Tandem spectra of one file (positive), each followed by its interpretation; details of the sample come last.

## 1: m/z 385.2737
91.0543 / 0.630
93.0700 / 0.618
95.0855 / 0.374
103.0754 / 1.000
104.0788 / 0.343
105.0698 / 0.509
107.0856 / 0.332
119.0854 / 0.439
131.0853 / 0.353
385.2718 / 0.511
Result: Level 3: related to FA 20:5 amide of valine, with -H3N (-17.0265 Da). Ion formula C25H37O3+. Treat the relationship as a lead only. Observed at 3.1 min.
Fragment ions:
- 91.0543: C7H7+
- 93.0700: C7H9+
- 95.0855: C7H11+
- 105.0698: C8H9+
- 107.0856: C8H11+
- 119.0854: C9H11+
- 131.0853: C10H11+
- 385.2718: C25H37O3+ (precursor)

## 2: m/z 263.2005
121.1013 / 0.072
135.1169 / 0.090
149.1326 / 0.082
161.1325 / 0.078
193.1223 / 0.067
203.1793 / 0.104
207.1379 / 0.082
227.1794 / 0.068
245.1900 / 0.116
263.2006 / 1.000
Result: The ion is C17H27O2+. Observed at 5.6 min.
Fragment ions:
- 121.1013: C9H13+
- 135.1169: C10H15+
- 149.1326: C11H17+
- 161.1325: C12H17+
- 193.1223: C12H17O2+ (C5H10 lost)
- 203.1793: C15H23+ (C2H4O2 lost)
- 207.1379: C13H19O2+ (C4H8 lost)
- 227.1794: C17H23+ (2 H2O lost)
- 245.1900: C17H25O+ (H2O lost)
- 263.2006: C17H27O2+ (precursor)

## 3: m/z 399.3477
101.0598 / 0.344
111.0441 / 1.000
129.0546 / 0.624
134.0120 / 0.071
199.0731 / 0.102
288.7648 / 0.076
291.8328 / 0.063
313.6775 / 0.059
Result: Likely formula C24H46O4 ([M+H]+, ion C24H47O4+). Likely class: Fatty Acyls. Observed at 2.0 min.
Chance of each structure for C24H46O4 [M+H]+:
- bis(7-methyloctyl) hexanedioate, CC(C)CCCCCCOC(=O)CCCCC(=O)OCCCCCCC(C)C 16%
- 6-octadecoxy-6-oxohexanoic acid, CCCCCCCCCCCCCCCCCCOC(=O)CCCCC(=O)O 4%
- other 80%
Fragment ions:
- 101.0598: C5H9O2+
- 111.0441: C6H7O2+
- 129.0546: C6H9O3+

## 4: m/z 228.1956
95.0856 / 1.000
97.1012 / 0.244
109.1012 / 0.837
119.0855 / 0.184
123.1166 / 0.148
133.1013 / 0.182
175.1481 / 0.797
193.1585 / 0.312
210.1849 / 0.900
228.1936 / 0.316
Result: The ion is C13H26NO2+. Likely class: Fatty Acyls. Observed at 6.0 min.
Fragment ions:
- 95.0856: C7H11+
- 97.1012: C7H13+
- 109.1012: C8H13+
- 119.0855: C9H11+
- 123.1166: C9H15+
- 133.1013: C10H13+ (C3H13NO2 lost)
- 175.1481: C13H19+ (2 H2O + NH3 lost)
- 193.1585: C13H21O+ (H2O + NH3 lost)
- 210.1849: C13H24NO+ (H2O lost)
- 228.1936: C13H26NO2+ (precursor)

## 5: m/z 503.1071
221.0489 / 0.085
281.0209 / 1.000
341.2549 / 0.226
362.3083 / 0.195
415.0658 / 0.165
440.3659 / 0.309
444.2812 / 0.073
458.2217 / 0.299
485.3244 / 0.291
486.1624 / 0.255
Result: No confident match or formula. Observed at 2.3 min.

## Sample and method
Species: Mus musculus
MS platform: LTQ Orbitrap Velos Pro
Study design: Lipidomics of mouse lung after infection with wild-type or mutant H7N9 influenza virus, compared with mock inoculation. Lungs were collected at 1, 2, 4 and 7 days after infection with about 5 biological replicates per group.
Material: lung
Method: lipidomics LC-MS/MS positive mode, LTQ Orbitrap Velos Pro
Time: 4 days
Study: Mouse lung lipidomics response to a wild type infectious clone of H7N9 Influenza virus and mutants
Keywords: omics, lipidomics, H7N9
MassIVE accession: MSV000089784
